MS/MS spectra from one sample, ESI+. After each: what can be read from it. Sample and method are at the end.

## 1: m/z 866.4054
(120.0810,1000)(C8H10N+)  (159.0920,410)(C10H11N2+)  (70.0655,244)(C4H8N+)  (263.1034,223)(C13H15N2O4+)  (84.0811,151)(C5H10N+)
(86.0967,147)(C5H12N+)  (147.1134,144)(C6H15N2O2+)  (72.0813,126)(C4H10N+)  (130.0866,108)(C6H12NO2+)  (129.1026,84)(C6H13N2O+)
(333.1938,68)(C17H25N4O3+)  (136.0761,46)(C8H10NO+)  (228.0988,41)  (235.1078,40)  (320.1240,39)
(256.0934,39)  (170.0600,37)  (261.1246,36)  (316.1645,32)  (130.0656,30)
(376.1509,30)  (288.1708,27)  (144.0809,25)  (84.0447,24)  (101.0713,24)
(171.1133,23)  (491.2627,22)  (185.0919,21)
Annotation: Ion formula C41H56N9O12+; adduct and structure open. RT = 3.1 min

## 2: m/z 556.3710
(229.1552,1000)(C11H21N2O3+)  (70.0656,917)(C4H8N+)  (86.0967,665)(C5H12N+)  (187.1444,416)(C9H19N2O2+)  (215.1395,265)(C10H19N2O3+)
(72.0811,182)(C4H10N+)  (120.0810,131)(C8H10N+)  (129.1022,78)(C6H13N2O+)  (110.0712,65)(C5H8N3+)  (101.0713,63)(C4H9N2O+)
(84.0811,61)(C5H10N+)  (183.1500,56)(C10H19N2O+)  (84.0448,55)(C4H6NO+)  (230.1592,46)  (136.0762,46)(C8H10NO+)
(342.2396,42)(C17H32N3O4+)  (74.0605,22)  (116.0708,22)  (143.1185,22)  (159.0923,19)
(201.1253,18)  (199.1807,15)  (56.0503,15)  (102.0556,15)  (69.0704,15)
(87.1000,14)  (188.1487,14)  (104.0532,14)
Annotation: Likely formula C27H49N5O7 ([M+H]+, ion C27H50N5O7+). RT = 3.5 min

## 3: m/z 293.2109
(151.1121,1000)(C10H15O+)  (293.2107,370)(precursor)  (95.0493,259)(C6H7O+)  (71.0859,109)(C5H11+)  (177.1277,103)(C12H17O+)
(275.2016,101)(C18H27O2+)  (95.0858,86)(C7H11+)  (99.0806,82)(C6H11O+)  (163.1121,82)(C11H15O+)  (81.0702,69)(C6H9+)
(159.1174,65)(C12H15+)  (93.0701,64)(C7H9+)  (149.0964,59)(C10H13O+)  (67.0547,57)(C5H7+)  (81.0338,57)(C5H5O+)
(133.1013,56)(C10H13+)  (119.0857,56)(C9H11+)  (223.1330,52)  (91.0545,48)(C7H7+)  (105.0701,44)(C8H9+)
(79.0547,43)(C6H7+)  (109.1014,43)(C8H13+)  (137.0964,40)  (107.0854,33)(C8H11+)  (135.1173,27)(C10H15+)
(152.1161,25)  (69.0702,25)(C5H9+)  (145.1013,24)(C11H13+)
Annotation: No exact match. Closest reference: FA 18:3;O ([M+H]+ 295.2268), shifted by -2.0157 (-H2). (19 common, 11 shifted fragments) That gives C18H28O3 ([M+H]+). The link is tentative. RT = 3.9 min

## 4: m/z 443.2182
(177.0550,1000)(C10H9O3+)  (267.1707,308)(C14H23N2O3+)  (145.0287,285)(C9H5O2+)  (250.1442,128)(C14H20NO3+)  (72.0812,80)
(86.0966,70)  (178.0584,54)  (70.0655,36)  (137.0600,33)  (268.1742,24)
(117.0338,22)(C8H5O+)  (293.1501,18)(C15H21N2O4+)  (443.2146,18)(precursor)  (115.0869,17)(C5H11N2O+)  (179.0709,15)(C10H11O3+)
(146.0321,13)  (120.0810,12)
Annotation: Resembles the [M+H]+ spectrum of Diferuloyl putrescine (COc1cc(C=CC(=O)NCCCCNC(=O)C=Cc2ccc(O)c(OC)c2)ccc1O, m/z 441.2020); the precursor differs by +H2. (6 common, 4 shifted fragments) That gives C24H30N2O6 ([M+H]+). Suggests two more hydrogens (a reduced form). The formula is firmer than the structure. RT = 3.5 min

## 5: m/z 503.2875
(213.1601,1000)(C11H21N2O2+)  (116.0708,619)(C5H10NO2+)  (86.0966,605)(C5H12N+)  (241.1554,600)(C12H21N2O3+)  (120.0811,563)(C8H10N+)
(263.1391,496)(C14H19N2O3+)  (169.1340,313)(C9H17N2O+)  (70.0656,281)(C4H8N+)  (215.1220,229)  (112.1121,159)(C7H14N+)
(197.1300,129)  (72.0812,122)(C4H10N+)  (84.0810,94)(C5H10N+)  (110.0715,75)(C5H8N3+)  (129.1024,74)(C6H13N2O+)
(100.0759,70)(C5H10NO+)  (243.1353,69)(C11H19N2O4+)  (127.0868,63)(C6H11N2O+)  (213.1397,36)  (214.1635,35)
(126.1280,33)  (84.0445,32)  (243.1141,31)  (56.0500,29)  (388.2232,29)
(242.1584,28)  (264.1419,27)  (136.0760,27)
Annotation: Ion formula C26H39N4O6+; adduct and structure open. RT = 3.6 min

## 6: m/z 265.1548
(177.0550,1000)(C10H9O3+ feruloyl acylium)  (145.0287,179)(C9H5O2+)  (265.1555,102)(precursor)  (248.1288,76)(C14H18NO3+)  (89.1076,53)(C4H13N2+)
(178.0583,50)  (72.0812,47)(C4H10N+)  (120.0809,17)  (115.0869,14)(C5H11N2O+)
Annotation: [M+H]+ of Feruloylputrescine (C14H20N2O3); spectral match. COc1cc(C=CC(=O)NCCCCN)ccc1O A positional isomer or stereoisomer could give the same spectrum. RT = 3.7 min

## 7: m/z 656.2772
(136.0760,1000)(C8H10NO+)  (70.0656,924)(C4H8N+)  (263.1393,854)(C14H19N2O3+)  (86.0966,207)(C5H12N+)  (264.1422,75)
(120.0809,37)  (72.0811,36)  (231.0800,34)  (137.0792,31)  (129.1025,29)
(84.0447,29)  (110.0716,28)  (166.0867,16)  (119.0493,16)  (215.1395,13)
(199.1816,12)  (84.0810,12)  (91.0543,11)  (159.0918,11)  (71.0689,10)
(394.1471,10)
Annotation: Ion formula C32H42N5O8S+; adduct and structure open. RT = 3.8 min

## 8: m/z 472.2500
(180.1023,1000)(C10H14NO2+)  (347.1610,276)  (303.1706,219)  (86.0967,137)(C5H12N+)  (70.0655,59)(C4H8N+)
(168.0659,52)(C8H10NO3+)  (131.0704,50)(C6H11O3+)  (124.0759,46)(C7H10NO+)  (59.0496,36)  (181.1060,34)
(229.1555,31)  (227.1764,28)  (120.0809,27)  (348.1621,26)  (472.2450,23)(precursor)
(245.1867,22)  (166.0867,21)  (199.1807,20)  (181.9794,12)  (347.1954,11)
(297.1445,10)
Annotation: Ion formula C25H39NNaO4S+; adduct and structure open. Another ion of the same compound would help confirm this. RT = 3.8 min

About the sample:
Organism: Mus musculus
MS platform: Q Exactive
Material: ileum
Method: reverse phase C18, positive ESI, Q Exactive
Extract: methanol-water (1:1)
Study: ABX 3D Mouse Plates 1-16
Repository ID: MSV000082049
